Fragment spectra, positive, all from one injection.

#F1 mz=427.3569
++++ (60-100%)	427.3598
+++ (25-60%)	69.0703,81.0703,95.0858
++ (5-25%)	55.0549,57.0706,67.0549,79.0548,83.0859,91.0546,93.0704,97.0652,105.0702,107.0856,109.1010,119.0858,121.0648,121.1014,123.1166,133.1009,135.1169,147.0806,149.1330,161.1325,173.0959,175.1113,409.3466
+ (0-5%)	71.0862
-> Ion formula C29H47O2+; adduct and structure open. Likely class: Steroids and steroid derivatives. Retention 9.0 min.
Candidates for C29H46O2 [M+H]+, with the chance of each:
CCC(CCC(C)C1CCC2(C)C1CCC1C2CC(=O)C2=CC(=O)CCC21C)C(C)C, p=0.07
CCC(CCC(C)C1CCC2C3=CC(=O)C4CC(=O)CCC4(C)C3CCC21C)C(C)C (in silico), p=0.06
other, p=0.87
Peaks:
55.0549 = C4H7+
57.0706 = C4H9+
67.0549 = C5H7+
69.0703 = C5H9+
71.0862 = C5H11+
79.0548 = C6H7+
81.0703 = C6H9+
83.0859 = C6H11+
91.0546 = C7H7+
93.0704 = C7H9+
95.0858 = C7H11+
97.0652 = C6H9O+
105.0702 = C8H9+
107.0856 = C8H11+
109.1010 = C8H13+
119.0858 = C9H11+
121.0648 = C8H9O+
121.1014 = C9H13+
123.1166 = C9H15+
133.1009 = C10H13+
135.1169 = C10H15+
147.0806 = C10H11O+
149.1330 = C11H17+
161.1325 = C12H17+
173.0959 = C12H13O+
175.1113 = C12H15O+
409.3466 = C29H45O+ loss of H2O
427.3598 = C29H47O2+ precursor

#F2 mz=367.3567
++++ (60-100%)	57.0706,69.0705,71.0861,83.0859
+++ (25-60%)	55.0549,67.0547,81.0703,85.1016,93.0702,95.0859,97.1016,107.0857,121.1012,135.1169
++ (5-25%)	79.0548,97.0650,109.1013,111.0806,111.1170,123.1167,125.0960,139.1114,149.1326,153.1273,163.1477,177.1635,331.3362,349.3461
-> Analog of FA 18:1; mass difference +84.0939, +C6H12. That gives C24H46O2 ([M+H]+). Suggests C6H12 more (longer chain). Retention 9.0 min.
Peaks:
55.0549 = C4H7+
57.0706 = C4H9+
67.0547 = C5H7+
69.0705 = C5H9+
71.0861 = C5H11+
79.0548 = C6H7+
81.0703 = C6H9+
83.0859 = C6H11+
85.1016 = C6H13+
93.0702 = C7H9+
95.0859 = C7H11+
97.0650 = C6H9O+
97.1016 = C7H13+
107.0857 = C8H11+
109.1013 = C8H13+
111.0806 = C7H11O+
111.1170 = C8H15+
121.1012 = C9H13+
123.1167 = C9H15+
125.0960 = C8H13O+
135.1169 = C10H15+
139.1114 = C9H15O+
149.1326 = C11H17+
153.1273 = C10H17O+
163.1477 = C12H19+
177.1635 = C13H21+
331.3362 = C24H43+ loss of 2 H2O
349.3461 = C24H45O+ loss of H2O

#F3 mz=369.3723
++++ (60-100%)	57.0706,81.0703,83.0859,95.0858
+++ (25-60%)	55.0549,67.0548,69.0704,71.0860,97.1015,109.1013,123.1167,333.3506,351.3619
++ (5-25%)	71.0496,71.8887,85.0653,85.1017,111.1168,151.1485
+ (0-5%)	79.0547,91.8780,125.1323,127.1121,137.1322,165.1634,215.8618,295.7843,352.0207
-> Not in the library, but it fragments like FA 22:1 offset by +30.0470 = +C2H6. Ion C24H49O2+, neutral C24H48O2. Retention 9.3 min.
Peaks:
55.0549 = C4H7+
57.0706 = C4H9+
67.0548 = C5H7+
69.0704 = C5H9+
71.0496 = C4H7O+
71.0860 = C5H11+
79.0547 = C6H7+
81.0703 = C6H9+
83.0859 = C6H11+
85.0653 = C5H9O+
85.1017 = C6H13+
95.0858 = C7H11+
97.1015 = C7H13+
109.1013 = C8H13+
111.1168 = C8H15+
123.1167 = C9H15+
125.1323 = C9H17+
127.1121 = C8H15O+
137.1322 = C10H17+
151.1485 = C11H19+
165.1634 = C12H21+
333.3506 = C24H45+ loss of 2 H2O
351.3619 = C24H47O+ loss of H2O

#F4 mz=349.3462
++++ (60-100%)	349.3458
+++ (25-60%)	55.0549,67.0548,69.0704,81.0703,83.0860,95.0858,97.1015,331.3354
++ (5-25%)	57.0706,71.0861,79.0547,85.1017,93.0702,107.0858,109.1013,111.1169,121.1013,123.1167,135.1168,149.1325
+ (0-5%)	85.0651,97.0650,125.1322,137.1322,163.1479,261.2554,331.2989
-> Ion formula C24H45O+; adduct and structure open. Likely class: Fatty Acyls. Retention 8.9 min.
Peaks:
55.0549 = C4H7+
57.0706 = C4H9+
67.0548 = C5H7+
69.0704 = C5H9+
71.0861 = C5H11+
79.0547 = C6H7+
81.0703 = C6H9+
83.0860 = C6H11+
85.1017 = C6H13+
93.0702 = C7H9+
95.0858 = C7H11+
97.0650 = C6H9O+
97.1015 = C7H13+
107.0858 = C8H11+
109.1013 = C8H13+
111.1169 = C8H15+
121.1013 = C9H13+
123.1167 = C9H15+
135.1168 = C10H15+
137.1322 = C10H17+
149.1325 = C11H17+
163.1479 = C12H19+
331.3354 = C24H43+ loss of H2O
349.3458 = C24H45O+ precursor

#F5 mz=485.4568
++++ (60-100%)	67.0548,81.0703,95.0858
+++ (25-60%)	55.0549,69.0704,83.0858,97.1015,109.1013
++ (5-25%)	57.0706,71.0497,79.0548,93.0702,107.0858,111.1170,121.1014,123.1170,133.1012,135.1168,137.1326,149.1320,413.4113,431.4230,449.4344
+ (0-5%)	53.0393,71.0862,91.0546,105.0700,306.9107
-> Ion C30H61O4+, likely [M+H]+ of C30H60O4; structure open. Retention 9.3 min.
Candidates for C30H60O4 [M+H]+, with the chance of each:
2-[1,2,2-tris(2-hydroxyethyl)cyclodocosyl]ethanol, OCCC1(CCO)CCCCCCCCCCCCCCCCCCCCC1(CCO)CCO, p=0.26
[1,2,2-tris(hydroxymethyl)cyclohexacosyl]methanol, OCC1(CO)CCCCCCCCCCCCCCCCCCCCCCCCC1(CO)CO, p=0.05
cyclotriacontane-1,1,2,2-tetrol, OC1(O)CCCCCCCCCCCCCCCCCCCCCCCCCCCCC1(O)O, p=0.05
other, p=0.64
Peaks:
55.0549 = C4H7+
57.0706 = C4H9+
67.0548 = C5H7+
69.0704 = C5H9+
71.0497 = C4H7O+
71.0862 = C5H11+
79.0548 = C6H7+
81.0703 = C6H9+
83.0858 = C6H11+
91.0546 = C7H7+
93.0702 = C7H9+
95.0858 = C7H11+
97.1015 = C7H13+
107.0858 = C8H11+
109.1013 = C8H13+
111.1170 = C8H15+
121.1014 = C9H13+
123.1170 = C9H15+
133.1012 = C10H13+
135.1168 = C10H15+
137.1326 = C10H17+
149.1320 = C11H17+
449.4344 = C30H57O2+ loss of 2 H2O

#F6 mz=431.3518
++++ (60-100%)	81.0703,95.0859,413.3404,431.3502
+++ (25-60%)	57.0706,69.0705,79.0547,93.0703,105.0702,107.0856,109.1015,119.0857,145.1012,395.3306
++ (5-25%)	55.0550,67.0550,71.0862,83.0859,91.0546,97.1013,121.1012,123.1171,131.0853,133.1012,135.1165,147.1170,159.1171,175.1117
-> Level 3: related to the [M+H-H2O]+ ion of Deoxycholic acid, CC(CCC(=O)O)C1CCC2C3CCC4CC(O)CCC4(C)C3CC(O)C12C, with +C4H8 (+56.0626 Da). Ion formula C28H47O3+. The scaffold is a hypothesis. Retention 9.0 min.
Peaks:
55.0550 = C4H7+
67.0550 = C5H7+
69.0705 = C5H9+
79.0547 = C6H7+
81.0703 = C6H9+
83.0859 = C6H11+
91.0546 = C7H7+
93.0703 = C7H9+
95.0859 = C7H11+
105.0702 = C8H9+
107.0856 = C8H11+
109.1015 = C8H13+
119.0857 = C9H11+
121.1012 = C9H13+
123.1171 = C9H15+
131.0853 = C10H11+
133.1012 = C10H13+
135.1165 = C10H15+
145.1012 = C11H13+
147.1170 = C11H15+
159.1171 = C12H15+
395.3306 = C28H43O+ loss of 2 H2O
413.3404 = C28H45O2+ loss of H2O
431.3502 = C28H47O3+ precursor

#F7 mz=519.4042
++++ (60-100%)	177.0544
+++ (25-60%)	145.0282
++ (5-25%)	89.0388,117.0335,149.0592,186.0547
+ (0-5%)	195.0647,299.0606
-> Ion C32H55O5+, likely [M+H]+ of C32H54O5; structure open. Likely class: Cinnamic acids and derivatives. Retention 9.4 min.
Candidates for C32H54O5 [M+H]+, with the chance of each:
COc1cc(C=CC(=O)OCCCCCCCCCCCCCCCCCCCCCCO)ccc1O (in silico), p=0.20
other, p=0.80
Peaks:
89.0388 = C7H5+
117.0335 = C8H5O+
145.0282 = C9H5O2+
149.0592 = C9H9O2+
177.0544 = C10H9O3+

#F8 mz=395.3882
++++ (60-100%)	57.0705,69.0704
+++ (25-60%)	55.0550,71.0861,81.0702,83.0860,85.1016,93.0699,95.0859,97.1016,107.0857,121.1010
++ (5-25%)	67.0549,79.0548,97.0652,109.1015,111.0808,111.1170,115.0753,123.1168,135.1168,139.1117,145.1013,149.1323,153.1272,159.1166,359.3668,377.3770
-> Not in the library, but it fragments like FA 22:1 offset by +56.0626 = +C4H8. Likely C26H50O2, observed as [M+H]+. Suggests C4H8 more (longer chain). The scaffold is a hypothesis. Retention 9.4 min.
Peaks:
55.0550 = C4H7+
57.0705 = C4H9+
67.0549 = C5H7+
69.0704 = C5H9+
71.0861 = C5H11+
79.0548 = C6H7+
81.0702 = C6H9+
83.0860 = C6H11+
85.1016 = C6H13+
93.0699 = C7H9+
95.0859 = C7H11+
97.0652 = C6H9O+
97.1016 = C7H13+
107.0857 = C8H11+
109.1015 = C8H13+
111.0808 = C7H11O+
111.1170 = C8H15+
121.1010 = C9H13+
123.1168 = C9H15+
135.1168 = C10H15+
139.1117 = C9H15O+
149.1323 = C11H17+
153.1272 = C10H17O+
359.3668 = C26H47+ loss of 2 H2O
377.3770 = C26H49O+ loss of H2O

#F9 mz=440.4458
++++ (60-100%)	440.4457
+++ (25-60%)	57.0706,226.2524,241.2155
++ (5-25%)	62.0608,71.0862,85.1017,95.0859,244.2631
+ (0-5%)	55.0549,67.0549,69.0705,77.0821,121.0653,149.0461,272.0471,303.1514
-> Ion C28H58NO2+, likely [M+H]+ of C28H57NO2; structure open. Likely class: Fatty Acyls. Retention 8.9 min.
Peaks:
55.0549 = C4H7+
57.0706 = C4H9+
62.0608 = C2H8NO+
67.0549 = C5H7+
69.0705 = C5H9+
71.0862 = C5H11+
85.1017 = C6H13+
95.0859 = C7H11+
226.2524 = C15H32N+
241.2155 = C15H29O2+
244.2631 = C15H34NO+
440.4457 = C28H58NO2+ precursor

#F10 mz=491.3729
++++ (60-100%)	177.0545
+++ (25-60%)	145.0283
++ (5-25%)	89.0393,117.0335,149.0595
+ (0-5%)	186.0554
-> Ion formula C30H51O5+; adduct and structure open. Likely class: Cinnamic acids and derivatives. Retention 9.0 min.
Peaks:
89.0393 = C7H5+
117.0335 = C8H5O+
145.0283 = C9H5O2+
149.0595 = C9H9O2+
177.0545 = C10H9O3+

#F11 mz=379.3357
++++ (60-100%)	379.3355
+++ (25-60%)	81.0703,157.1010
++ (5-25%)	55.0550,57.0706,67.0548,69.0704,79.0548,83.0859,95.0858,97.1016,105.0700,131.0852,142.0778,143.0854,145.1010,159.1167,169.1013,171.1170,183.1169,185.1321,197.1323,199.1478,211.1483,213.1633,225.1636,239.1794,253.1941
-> Ion formula C28H43+; adduct and structure open. Retention 9.0 min.
Candidates, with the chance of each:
Cc1c2c(cc3c1CCC1(C)C3CCC1C(C)CCC(C)C(C)C)CC(O)CC2 as [M+H-H2O]+, p=0.11
CC(C)C(C)CCC(C)C1CCC2C3=C(CCC21C)C1(C)CCC(O)CC1=CC3O as [M+H-2H2O]+ (in silico), p=0.05
other, p=0.84
Peaks:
55.0550 = C4H7+
57.0706 = C4H9+
67.0548 = C5H7+
69.0704 = C5H9+
79.0548 = C6H7+
81.0703 = C6H9+
83.0859 = C6H11+
95.0858 = C7H11+
97.1016 = C7H13+
105.0700 = C8H9+
131.0852 = C10H11+
142.0778 = C11H10+•
143.0854 = C11H11+
145.1010 = C11H13+
157.1010 = C12H13+
159.1167 = C12H15+
169.1013 = C13H13+
171.1170 = C13H15+
183.1169 = C14H15+
185.1321 = C14H17+
197.1323 = C15H17+
199.1478 = C15H19+
211.1483 = C16H19+
213.1633 = C16H21+
225.1636 = C17H21+
239.1794 = C18H23+
379.3355 = C28H43+ precursor

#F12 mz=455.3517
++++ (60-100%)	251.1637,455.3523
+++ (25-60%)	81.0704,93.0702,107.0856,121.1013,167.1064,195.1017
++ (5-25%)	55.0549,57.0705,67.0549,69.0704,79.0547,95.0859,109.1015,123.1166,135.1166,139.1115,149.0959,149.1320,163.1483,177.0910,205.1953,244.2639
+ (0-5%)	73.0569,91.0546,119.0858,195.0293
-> Ion formula C30H47O3+; adduct and structure open. Retention 9.3 min.
Peaks:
55.0549 = C4H7+
57.0705 = C4H9+
67.0549 = C5H7+
69.0704 = C5H9+
79.0547 = C6H7+
81.0704 = C6H9+
91.0546 = C7H7+
93.0702 = C7H9+
95.0859 = C7H11+
107.0856 = C8H11+
109.1015 = C8H13+
119.0858 = C9H11+
121.1013 = C9H13+
123.1166 = C9H15+
135.1166 = C10H15+
139.1115 = C9H15O+
149.0959 = C10H13O+
149.1320 = C11H17+
163.1483 = C12H19+
167.1064 = C10H15O2+
177.0910 = C11H13O2+
195.1017 = C11H15O3+
205.1953 = C15H25+
251.1637 = C15H23O3+
455.3523 = C30H47O3+ precursor

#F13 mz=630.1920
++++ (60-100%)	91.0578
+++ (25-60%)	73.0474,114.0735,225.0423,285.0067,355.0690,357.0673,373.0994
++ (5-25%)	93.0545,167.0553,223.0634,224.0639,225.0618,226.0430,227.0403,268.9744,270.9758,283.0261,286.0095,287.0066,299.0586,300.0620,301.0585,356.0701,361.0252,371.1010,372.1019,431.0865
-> Unknown. Retention 8.9 min.

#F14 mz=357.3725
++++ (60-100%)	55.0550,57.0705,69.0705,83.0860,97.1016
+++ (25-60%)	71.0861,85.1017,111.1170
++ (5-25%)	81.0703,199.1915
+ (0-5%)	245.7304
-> Ion C23H49O2+, likely [M+H]+ of C23H48O2; structure open. Retention 9.0 min.
Candidates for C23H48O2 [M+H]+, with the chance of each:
tricosane-1,13-diol, CCCCCCCCCCC(O)CCCCCCCCCCCCO, p=0.09
tricosane-1,12-diol, CCCCCCCCCCCC(O)CCCCCCCCCCCO, p=0.08
tricosane-1,23-diol, OCCCCCCCCCCCCCCCCCCCCCCCO, p=0.04
other, p=0.79
Peaks:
55.0550 = C4H7+
57.0705 = C4H9+
69.0705 = C5H9+
71.0861 = C5H11+
81.0703 = C6H9+
83.0860 = C6H11+
85.1017 = C6H13+
97.1016 = C7H13+
111.1170 = C8H15+

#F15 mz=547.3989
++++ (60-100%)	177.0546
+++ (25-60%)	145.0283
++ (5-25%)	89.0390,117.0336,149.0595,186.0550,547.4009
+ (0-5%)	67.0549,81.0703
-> Ion formula C33H55O6+; adduct and structure open. Likely class: Cinnamic acids and derivatives. Retention 9.4 min.
Peaks:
89.0390 = C7H5+
117.0336 = C8H5O+
145.0283 = C9H5O2+
149.0595 = C9H9O2+
177.0546 = C10H9O3+
547.4009 = C33H55O6+ precursor

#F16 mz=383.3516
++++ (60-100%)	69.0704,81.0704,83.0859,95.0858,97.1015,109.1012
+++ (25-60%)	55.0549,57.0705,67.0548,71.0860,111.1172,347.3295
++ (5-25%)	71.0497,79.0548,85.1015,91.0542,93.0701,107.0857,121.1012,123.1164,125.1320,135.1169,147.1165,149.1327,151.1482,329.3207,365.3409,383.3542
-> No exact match. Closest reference: FA 22:1 ([M+H]+ 339.3258), shifted by +44.0262 (+C2H4O). Likely C24H46O3, observed as [M+H]+. Retention 8.9 min.
Peaks:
55.0549 = C4H7+
57.0705 = C4H9+
67.0548 = C5H7+
69.0704 = C5H9+
71.0497 = C4H7O+
71.0860 = C5H11+
79.0548 = C6H7+
81.0704 = C6H9+
83.0859 = C6H11+
85.1015 = C6H13+
93.0701 = C7H9+
95.0858 = C7H11+
97.1015 = C7H13+
107.0857 = C8H11+
109.1012 = C8H13+
111.1172 = C8H15+
121.1012 = C9H13+
123.1164 = C9H15+
125.1320 = C9H17+
135.1169 = C10H15+
149.1327 = C11H17+
151.1482 = C11H19+
347.3295 = C24H43O+ loss of 2 H2O
365.3409 = C24H45O2+ loss of H2O
383.3542 = C24H47O3+ precursor

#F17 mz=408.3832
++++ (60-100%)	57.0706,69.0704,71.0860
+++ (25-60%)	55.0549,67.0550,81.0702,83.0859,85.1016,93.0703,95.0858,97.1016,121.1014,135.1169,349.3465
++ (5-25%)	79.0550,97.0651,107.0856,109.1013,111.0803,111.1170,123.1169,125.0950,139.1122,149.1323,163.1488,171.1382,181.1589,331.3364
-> Precursor ion composition C26H50NO2+; no structure assigned. Retention 8.9 min.
Peaks:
55.0549 = C4H7+
57.0706 = C4H9+
67.0550 = C5H7+
69.0704 = C5H9+
71.0860 = C5H11+
79.0550 = C6H7+
81.0702 = C6H9+
83.0859 = C6H11+
85.1016 = C6H13+
93.0703 = C7H9+
95.0858 = C7H11+
97.0651 = C6H9O+
97.1016 = C7H13+
107.0856 = C8H11+
109.1013 = C8H13+
111.0803 = C7H11O+
111.1170 = C8H15+
121.1014 = C9H13+
123.1169 = C9H15+
135.1169 = C10H15+
139.1122 = C9H15O+
149.1323 = C11H17+
163.1488 = C12H19+
171.1382 = C10H19O2+
181.1589 = C12H21O+
331.3364 = C24H43+ loss of C2H7NO2
349.3465 = C24H45O+ loss of C2H5NO

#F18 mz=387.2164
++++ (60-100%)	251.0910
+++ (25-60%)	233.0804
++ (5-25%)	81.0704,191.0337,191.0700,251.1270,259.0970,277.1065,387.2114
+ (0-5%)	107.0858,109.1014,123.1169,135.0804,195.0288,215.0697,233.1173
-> Ion C23H31O5+, likely [M+H]+ of C23H30O5; structure open. Likely class: Benzopyrans. Retention 9.0 min.
Candidates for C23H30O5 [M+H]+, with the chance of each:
CC(C)CC(=O)c1c(O)c(C=O)c(O)c2c1OC1(C)C(C2)CC2(C(C)C)CC21, p=0.06
euglobal IIC, CC(C)CC(=O)c1c(O)c(C=O)c2c(c1O)CC1CC(C(C)C)C=CC1(C)O2, p=0.05
euglobal T1, CC(C)CC(=O)c1c(O)c(C=O)c(O)c2c1OC1(C)C=CC(C(C)C)CC1C2, p=0.04
Euglobal Ib, CC(C)CC1CC2(CCC3(C(C)C)CC23)Oc2c(C=O)c(O)c(C=O)c(O)c21, p=0.04
Euglobal G3, CC(C)CC(=O)c1c(O)c(C=O)c2c(c1O)CCC1(CCC3CC1C3(C)C)O2, p=0.03
other, p=0.78
Peaks:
81.0704 = C6H9+
107.0858 = C8H11+
109.1014 = C8H13+
191.0337 = C10H7O4+
191.0700 = C11H11O3+
215.0697 = C13H11O3+
233.0804 = C13H13O4+
251.0910 = C13H15O5+
251.1270 = C14H19O4+
259.0970 = C15H15O4+
277.1065 = C15H17O5+

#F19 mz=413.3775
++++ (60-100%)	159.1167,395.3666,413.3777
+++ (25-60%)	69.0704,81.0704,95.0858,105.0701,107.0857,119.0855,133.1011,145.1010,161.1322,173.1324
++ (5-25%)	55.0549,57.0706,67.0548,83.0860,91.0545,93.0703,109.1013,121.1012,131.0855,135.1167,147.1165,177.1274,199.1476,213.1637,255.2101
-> Ion formula C29H49O+; adduct and structure open. Likely class: Steroids and steroid derivatives. Retention 9.2 min.
Peaks:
55.0549 = C4H7+
57.0706 = C4H9+
67.0548 = C5H7+
69.0704 = C5H9+
81.0704 = C6H9+
83.0860 = C6H11+
91.0545 = C7H7+
93.0703 = C7H9+
95.0858 = C7H11+
105.0701 = C8H9+
107.0857 = C8H11+
109.1013 = C8H13+
119.0855 = C9H11+
121.1012 = C9H13+
131.0855 = C10H11+
133.1011 = C10H13+
135.1167 = C10H15+
145.1010 = C11H13+
147.1165 = C11H15+
159.1167 = C12H15+
161.1322 = C12H17+
173.1324 = C13H17+
177.1274 = C12H17O+
199.1476 = C15H19+
213.1637 = C16H21+
255.2101 = C19H27+
395.3666 = C29H47+ loss of H2O
413.3777 = C29H49O+ precursor

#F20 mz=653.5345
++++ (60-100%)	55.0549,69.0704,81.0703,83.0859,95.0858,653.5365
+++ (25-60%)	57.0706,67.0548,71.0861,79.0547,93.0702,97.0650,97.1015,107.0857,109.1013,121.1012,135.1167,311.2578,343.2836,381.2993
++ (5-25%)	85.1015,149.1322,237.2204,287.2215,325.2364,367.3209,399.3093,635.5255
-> Tentative composition C39H73O7+. Likely class: Glycerolipids. Retention 9.3 min.
Peaks:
55.0549 = C4H7+
57.0706 = C4H9+
67.0548 = C5H7+
69.0704 = C5H9+
71.0861 = C5H11+
79.0547 = C6H7+
81.0703 = C6H9+
83.0859 = C6H11+
85.1015 = C6H13+
93.0702 = C7H9+
95.0858 = C7H11+
97.0650 = C6H9O+
97.1015 = C7H13+
107.0857 = C8H11+
109.1013 = C8H13+
121.1012 = C9H13+
135.1167 = C10H15+
149.1322 = C11H17+
237.2204 = C16H29O+
287.2215 = C16H31O4+
311.2578 = C19H35O3+
325.2364 = C19H33O4+
343.2836 = C20H39O4+
367.3209 = C23H43O3+
381.2993 = C23H41O4+
399.3093 = C23H43O5+
635.5255 = C39H71O6+ loss of H2O
653.5365 = C39H73O7+ precursor

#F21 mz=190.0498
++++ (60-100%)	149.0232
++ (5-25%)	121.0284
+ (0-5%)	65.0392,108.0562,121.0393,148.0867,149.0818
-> Ion formula C10H8NO3+; adduct and structure open. Retention 9.2 min.
Peaks:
65.0392 = C5H5+
121.0284 = C7H5O2+ loss of C3H3NO
149.0232 = C8H5O3+ loss of C2H3N

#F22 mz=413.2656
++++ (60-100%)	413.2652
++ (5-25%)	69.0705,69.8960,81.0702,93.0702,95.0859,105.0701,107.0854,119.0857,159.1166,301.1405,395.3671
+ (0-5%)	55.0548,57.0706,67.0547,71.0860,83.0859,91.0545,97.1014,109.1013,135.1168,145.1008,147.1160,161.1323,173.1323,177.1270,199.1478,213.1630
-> Ion C24H38NaO4+, likely [M+Na]+ of C24H38O4; structure open. Retention 9.1 min.
Peaks:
55.0548 = C4H7+
57.0706 = C4H9+
67.0547 = C5H7+
69.0705 = C5H9+
71.0860 = C5H11+
81.0702 = C6H9+
83.0859 = C6H11+
91.0545 = C7H7+
93.0702 = C7H9+
95.0859 = C7H11+
97.1014 = C7H13+
105.0701 = C8H9+
107.0854 = C8H11+
109.1013 = C8H13+
119.0857 = C9H11+
135.1168 = C10H15+
145.1008 = C11H13+
147.1160 = C11H15+
159.1166 = C12H15+
161.1323 = C12H17+
173.1323 = C13H17+
177.1270 = C12H17O+
199.1478 = C15H19+
213.1630 = C16H21+
301.1405 = C16H22NaO4+
413.2652 = C24H38NaO4+ precursor

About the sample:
Mass spectrometer: Q Exactive Plus
Preparation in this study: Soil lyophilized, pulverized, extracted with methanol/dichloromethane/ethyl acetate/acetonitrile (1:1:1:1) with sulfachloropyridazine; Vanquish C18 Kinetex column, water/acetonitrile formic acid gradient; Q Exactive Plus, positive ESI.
Material: backyard soil
Setting: city: Ladera Ranch
State: CA
Method: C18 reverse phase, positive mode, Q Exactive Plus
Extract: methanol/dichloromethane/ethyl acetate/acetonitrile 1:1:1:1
Title: Universtiy of Oklahoma USA soils 2019
